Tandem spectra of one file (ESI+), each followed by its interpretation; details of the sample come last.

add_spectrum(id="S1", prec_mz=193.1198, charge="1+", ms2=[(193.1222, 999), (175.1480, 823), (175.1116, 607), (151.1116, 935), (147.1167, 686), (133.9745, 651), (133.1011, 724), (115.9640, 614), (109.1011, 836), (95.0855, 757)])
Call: The ion is C12H17O2+. RT = 2.7 min.
Ranked candidates for C12H18O3 [M+H-H2O]+: Jasmonic acid, CCC=CCC1C(=O)CCC1CC(=O)O (0.18) | none of these (0.82)
Assigned peaks: 193.1222 = C12H17O2+ precursor | 175.1116 = C12H15O+ (H2O lost) | 151.1116 = C10H15O+ (C2H2O lost) | 147.1167 = C11H15+ (CH2O2 lost) | 133.1011 = C10H13+ (C2H4O2 lost) | 109.1011 = C8H13+ (C4H4O2 lost) | 95.0855 = C7H11+ (C5H6O2 lost)

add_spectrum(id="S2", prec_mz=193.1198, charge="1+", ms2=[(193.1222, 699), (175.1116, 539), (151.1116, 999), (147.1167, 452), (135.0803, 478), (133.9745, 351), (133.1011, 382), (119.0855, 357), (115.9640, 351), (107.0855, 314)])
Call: The ion is C12H17O2+. RT = 2.8 min.
Assigned peaks: 193.1222 = C12H17O2+ precursor | 175.1116 = C12H15O+ (H2O lost) | 151.1116 = C10H15O+ (C2H2O lost) | 147.1167 = C11H15+ (CH2O2 lost) | 135.0803 = C9H11O+ (C3H6O lost) | 133.1011 = C10H13+ (C2H4O2 lost) | 119.0855 = C9H11+ (C3H6O2 lost) | 107.0855 = C8H11+ (C4H6O2 lost)

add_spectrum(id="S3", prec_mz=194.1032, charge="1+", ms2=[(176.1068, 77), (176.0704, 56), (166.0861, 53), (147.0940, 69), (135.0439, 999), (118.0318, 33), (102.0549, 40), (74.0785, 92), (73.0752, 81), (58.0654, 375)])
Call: The ion is C8H12N5O+. RT = 12.1 min.
Assigned peaks: 73.0752 = C3H9N2+ (C5H3N3O lost) | 58.0654 = C3H8N+ (C5H4N4O lost)

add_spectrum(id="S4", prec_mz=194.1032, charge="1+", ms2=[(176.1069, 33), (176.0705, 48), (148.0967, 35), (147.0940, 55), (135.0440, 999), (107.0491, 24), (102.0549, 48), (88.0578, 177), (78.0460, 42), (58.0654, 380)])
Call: The ion is C8H12N5O+. RT = 12.5 min.
Assigned peaks: 58.0654 = C3H8N+ (C5H4N4O lost)

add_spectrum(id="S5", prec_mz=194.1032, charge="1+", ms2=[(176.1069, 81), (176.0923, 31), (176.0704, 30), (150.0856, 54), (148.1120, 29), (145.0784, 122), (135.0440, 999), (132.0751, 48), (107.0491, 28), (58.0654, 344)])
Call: The ion is C8H12N5O+. RT = 14.1 min.
Assigned peaks: 58.0654 = C3H8N+ (C5H4N4O lost)

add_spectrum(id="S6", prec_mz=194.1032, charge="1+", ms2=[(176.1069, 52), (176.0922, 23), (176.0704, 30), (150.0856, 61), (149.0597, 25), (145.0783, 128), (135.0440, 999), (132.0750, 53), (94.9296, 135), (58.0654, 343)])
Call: The ion is C8H12N5O+. RT = 14.2 min.
Assigned peaks: 58.0654 = C3H8N+ (C5H4N4O lost)

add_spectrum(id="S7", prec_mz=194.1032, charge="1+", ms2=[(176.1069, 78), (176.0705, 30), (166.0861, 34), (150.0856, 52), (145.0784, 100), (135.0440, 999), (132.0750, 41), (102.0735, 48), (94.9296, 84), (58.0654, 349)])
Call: The ion is C8H12N5O+. RT = 14.4 min.
Assigned peaks: 58.0654 = C3H8N+ (C5H4N4O lost)

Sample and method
Listed for the study as a whole: Mus musculus, Saccharomyces cerevisiae
Instrument: Q Exactive Plus
Preparation in this study: Q Exactive Plus LC-MS, positive mode full-scan MS1.
Study design: Raw LC-MS data supporting a metabolite annotation tool (NetID) applied to yeast and mouse liver, including isotope labeling experiments.
Method: positive mode
Data set: Raw data files for NetID manuscript
